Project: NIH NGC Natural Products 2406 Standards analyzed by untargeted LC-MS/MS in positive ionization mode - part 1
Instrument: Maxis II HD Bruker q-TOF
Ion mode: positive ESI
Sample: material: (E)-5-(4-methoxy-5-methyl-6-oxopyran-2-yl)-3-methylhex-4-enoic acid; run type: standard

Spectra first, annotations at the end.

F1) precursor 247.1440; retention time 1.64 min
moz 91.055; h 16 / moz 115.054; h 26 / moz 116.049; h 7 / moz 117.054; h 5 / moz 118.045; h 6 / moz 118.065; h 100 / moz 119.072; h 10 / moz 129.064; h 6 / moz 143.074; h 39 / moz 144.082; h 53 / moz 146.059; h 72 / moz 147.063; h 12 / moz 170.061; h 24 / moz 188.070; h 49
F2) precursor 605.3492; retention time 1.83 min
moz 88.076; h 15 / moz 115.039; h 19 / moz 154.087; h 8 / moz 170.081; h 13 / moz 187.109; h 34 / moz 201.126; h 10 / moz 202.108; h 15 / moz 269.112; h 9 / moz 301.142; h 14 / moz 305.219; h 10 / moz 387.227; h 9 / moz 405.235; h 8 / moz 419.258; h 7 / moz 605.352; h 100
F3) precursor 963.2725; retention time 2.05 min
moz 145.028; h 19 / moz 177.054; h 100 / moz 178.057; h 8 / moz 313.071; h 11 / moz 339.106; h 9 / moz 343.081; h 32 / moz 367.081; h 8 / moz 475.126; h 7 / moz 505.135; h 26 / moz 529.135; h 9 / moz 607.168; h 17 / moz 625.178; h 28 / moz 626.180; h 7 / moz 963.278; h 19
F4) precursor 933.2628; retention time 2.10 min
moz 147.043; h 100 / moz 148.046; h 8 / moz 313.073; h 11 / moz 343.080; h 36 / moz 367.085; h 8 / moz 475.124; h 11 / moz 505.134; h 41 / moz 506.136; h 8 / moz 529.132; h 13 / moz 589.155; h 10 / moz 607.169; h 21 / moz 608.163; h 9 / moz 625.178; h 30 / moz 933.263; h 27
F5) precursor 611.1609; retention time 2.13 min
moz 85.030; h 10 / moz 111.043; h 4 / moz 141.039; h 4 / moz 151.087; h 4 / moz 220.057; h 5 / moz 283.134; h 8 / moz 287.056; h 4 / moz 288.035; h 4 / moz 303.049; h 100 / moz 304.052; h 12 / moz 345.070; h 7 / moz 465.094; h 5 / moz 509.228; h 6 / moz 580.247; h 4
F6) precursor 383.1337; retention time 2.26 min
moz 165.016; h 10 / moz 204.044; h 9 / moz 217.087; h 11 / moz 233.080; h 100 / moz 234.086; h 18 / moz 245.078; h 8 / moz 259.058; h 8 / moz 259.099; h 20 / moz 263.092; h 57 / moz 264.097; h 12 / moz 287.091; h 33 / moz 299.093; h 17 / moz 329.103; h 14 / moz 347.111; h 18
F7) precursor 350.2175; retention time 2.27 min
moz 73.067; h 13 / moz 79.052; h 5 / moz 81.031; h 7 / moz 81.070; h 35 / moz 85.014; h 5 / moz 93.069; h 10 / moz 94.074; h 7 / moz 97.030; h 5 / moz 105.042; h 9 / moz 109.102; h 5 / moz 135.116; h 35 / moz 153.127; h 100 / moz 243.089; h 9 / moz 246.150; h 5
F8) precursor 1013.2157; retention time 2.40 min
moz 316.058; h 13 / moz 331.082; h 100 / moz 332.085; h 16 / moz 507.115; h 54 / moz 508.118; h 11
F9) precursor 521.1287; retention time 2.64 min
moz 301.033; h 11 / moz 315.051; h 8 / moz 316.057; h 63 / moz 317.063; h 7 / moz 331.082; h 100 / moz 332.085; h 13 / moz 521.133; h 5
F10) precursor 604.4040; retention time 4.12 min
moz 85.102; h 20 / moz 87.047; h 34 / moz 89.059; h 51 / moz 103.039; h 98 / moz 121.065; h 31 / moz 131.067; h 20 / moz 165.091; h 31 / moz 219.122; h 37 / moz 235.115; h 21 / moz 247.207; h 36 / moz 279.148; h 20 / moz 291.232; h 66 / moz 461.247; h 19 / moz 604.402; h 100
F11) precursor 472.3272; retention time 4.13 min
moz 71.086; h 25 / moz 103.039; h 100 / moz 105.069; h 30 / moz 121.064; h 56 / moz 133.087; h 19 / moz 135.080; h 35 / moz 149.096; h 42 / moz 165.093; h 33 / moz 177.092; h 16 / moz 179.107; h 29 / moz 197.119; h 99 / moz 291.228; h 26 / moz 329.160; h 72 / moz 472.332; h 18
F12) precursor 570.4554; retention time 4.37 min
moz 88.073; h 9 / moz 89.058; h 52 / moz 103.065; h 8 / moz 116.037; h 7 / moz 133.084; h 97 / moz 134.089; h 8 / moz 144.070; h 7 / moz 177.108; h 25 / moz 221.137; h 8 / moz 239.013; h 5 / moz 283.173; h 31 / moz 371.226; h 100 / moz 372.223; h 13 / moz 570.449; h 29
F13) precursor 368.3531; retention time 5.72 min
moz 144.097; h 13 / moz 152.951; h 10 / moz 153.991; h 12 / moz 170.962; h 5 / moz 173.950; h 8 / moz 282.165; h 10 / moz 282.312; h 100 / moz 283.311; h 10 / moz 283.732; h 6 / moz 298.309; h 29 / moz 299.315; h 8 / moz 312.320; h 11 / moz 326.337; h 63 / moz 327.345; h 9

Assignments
F1 (247.1440): Composition C14H19N2O2+; not identified further. Class: Carboxylic acids and derivatives.
Assigned peaks: 91.055 C7H7+ (loss of C7H12N2O2) | 115.054 C9H7+ (loss of C5H12N2O2) | 116.049 C8H6N+ (loss of C6H13NO2) | 118.065 C8H8N+ (loss of C6H11NO2) | 144.082 C10H10N+ (loss of C4H9NO2) | 146.059 C9H8NO+ (loss of C5H11NO) | 170.061 C11H8NO+ (loss of C3H11NO) | 188.070 C11H10NO2+ (loss of C3H9N)
F2 (605.3492): Likely formula C26H48N6O10 ([M+H]+, ion C26H49N6O10+). Class: Fatty Acyls.
Assigned peaks: 88.076 C4H10NO+ | 115.039 C5H7O3+ | 154.087 C8H12NO2+ | 170.081 C8H12NO3+ | 187.109 C8H15N2O3+ | 305.219 C13H29N4O4+ | 387.227 C17H31N4O6+ | 405.235 C17H33N4O7+ | 605.352 C26H49N6O10+ precursor
F3 (963.2725): COc1cc(C=CC(=O)OC2C(c3c(O)cc4oc(-c5ccc(O)c(OC)c5)cc(=O)c4c3O)OC(CO)C(O)C2OC2OC(CO)C(O)C(O)C2OC2OC(CO)C(O)C(O)C2O)ccc1O or a close isomer (C44H50O24, [M+H]+). Class: Flavonoids.
Structure candidates for C44H50O24 [M+H]+, most likely first: COc1cc(C=CC(=O)OC2C(c3c(O)cc4oc(-c5ccc(O)c(OC)c5)cc(=O)c4c3O)OC(CO)C(O)C2OC2OC(CO)C(O)C(O)C2OC2OC(CO)C(O)C(O)C2O)ccc1O: 0.44 | Isoscoparin 2''-(6-(E)-feruloylglucoside) 4'-glucoside, COc1cc(C=CC(=O)OCC2OC(OC3C(c4c(O)cc5oc(-c6ccc(OC7OC(CO)C(O)C(O)C7O)c(OC)c6)cc(=O)c5c4O)OC(CO)C(O)C3O)C(O)C(O)C2O)ccc1O: 0.09 | COc1cc(C=CC(=O)OC2C(OC3C(c4c(O)cc5oc(-c6ccc(OC7OC(CO)C(O)C(O)C7O)c(OC)c6)cc(=O)c5c4O)OC(CO)C(O)C3O)OC(CO)C(O)C2O)ccc1O (in silico): 0.03 | something else: 0.44
Assigned peaks: 145.028 C9H5O2+ | 177.054 C10H9O3+ | 313.071 C17H13O6+ | 339.106 C16H19O8+ | 343.081 C18H15O7+ | 367.081 C20H15O7+ | 963.278 C44H51O24+ precursor
F4 (933.2628): Composition C43H49O23+; not identified further. Class: Flavonoids.
Assigned peaks: 147.043 C9H7O2+ | 313.073 C17H13O6+ | 343.080 C18H15O7+ | 529.132 C26H25O12+ | 933.263 C43H49O23+ precursor
F5 (611.1609): Composition C27H31O16+; not identified further. Class: Flavonoids.
Assigned peaks: 85.030 C4H5O2+ | 111.043 C6H7O2+ | 141.039 C3H9O6+ | 283.134 C18H19O3+ | 303.049 C15H11O7+ | 345.070 C10H17O13+
F6 (383.1337): Likely formula C18H22O9 ([M+H]+, ion C18H23O9+). Class: Organooxygen compounds.
Structure candidates for C18H22O9 [M+H]+, most likely first: CC(C)c1cc(=O)c2c(O)cc(O)c(C3OC(CO)C(O)C(O)C3O)c2o1: 0.10 | CC(C)c1cc(=O)c2c(O)c(C3OC(CO)C(O)C(O)C3O)c(O)cc2o1: 0.04 | something else: 0.86
Assigned peaks: 217.087 C13H13O3+ (loss of C5H10O6) | 233.080 C13H13O4+ (loss of C5H10O5) | 245.078 C14H13O4+ (loss of C4H10O5) | 259.099 C15H15O4+ (loss of C3H8O5) | 263.092 C14H15O5+ (loss of C4H8O4) | 287.091 C16H15O5+ (loss of C2H8O4) | 299.093 C17H15O5+ (loss of CH8O4) | 329.103 C18H17O6+ (loss of 3 H2O) | 347.111 C18H19O7+ (loss of 2 H2O)
F7 (350.2175): Likely formula C16H28O7 ([M+NH4]+, ion C16H32NO7+).
Assigned peaks: 81.070 C6H9+ | 93.069 C7H9+ | 97.030 C5H5O2+ | 109.102 C8H13+ | 135.116 C10H15+ | 153.127 C10H17O+ (loss of C6H15NO6) | 246.150 C15H20NO2+ (loss of CH12O5)
F8 (1013.2157): Composition C46H45O26+; not identified further.
Assigned peaks: 331.082 C17H15O7+
F9 (521.1287): Likely formula C24H24O13 ([M+H]+, ion C24H25O13+). Class: Flavonoids.
Assigned peaks: 301.033 C15H9O7+ | 315.051 C16H11O7+ | 331.082 C17H15O7+ (loss of C7H10O6) | 521.133 C24H25O13+ precursor
F10 (604.4040): Composition C31H58NO10+; not identified further. Class: Phenol ethers.
Assigned peaks: 85.102 C6H13+ | 89.059 C4H9O2+ | 103.039 C4H7O3+ | 121.065 C8H9O+ | 165.091 C10H13O2+ | 219.122 C10H19O5+ | 247.207 C17H27O+ | 291.232 C19H31O2+ | 604.402 C31H58NO10+ precursor
F11 (472.3272): Composition C25H46NO7+; not identified further.
Assigned peaks: 71.086 C5H11+ | 103.039 C4H7O3+ | 105.069 C8H9+ | 121.064 C8H9O+ | 135.080 C9H11O+ | 149.096 C10H13O+ | 177.092 C11H13O2+ | 179.107 C11H15O2+ | 329.160 C16H25O7+ (loss of C9H21N) | 472.332 C25H46NO7+ precursor
F12 (570.4554): Likely formula C29H60O9 ([M+NH4]+, ion C29H64NO9+). Class: Organooxygen compounds.
Structure candidates for C29H60O9 [M+NH4]+, most likely first: CCCCCCCCCCCC(C)OCCOCCOCCOCCOCCOCCOCCOCCO: 0.26 | CCCCCCCCCCCCCOCCOCCOCCOCCOCCOCCOCCOCCO: 0.14 | CCCCCCCCCCC(CC)OCCOCCOCCOCCOCCOCCOCCOCCO (in silico): 0.04 | CCCCCCC(CCCCCC)OCCOCCOCCOCCOCCOCCOCCOCCO (in silico): 0.03 | something else: 0.53
Assigned peaks: 89.058 C4H9O2+ | 221.137 C10H21O5+ | 283.173 C12H27O7+ | 371.226 C16H35O9+ (loss of C13H29N) | 372.223 C15H34NO9+ (loss of C14H30)
F13 (368.3531): Composition C23H46NO2+; not identified further.
Assigned peaks: 282.312 C19H40N+ (loss of C4H6O2) | 298.309 C19H40NO+ (loss of C4H6O)
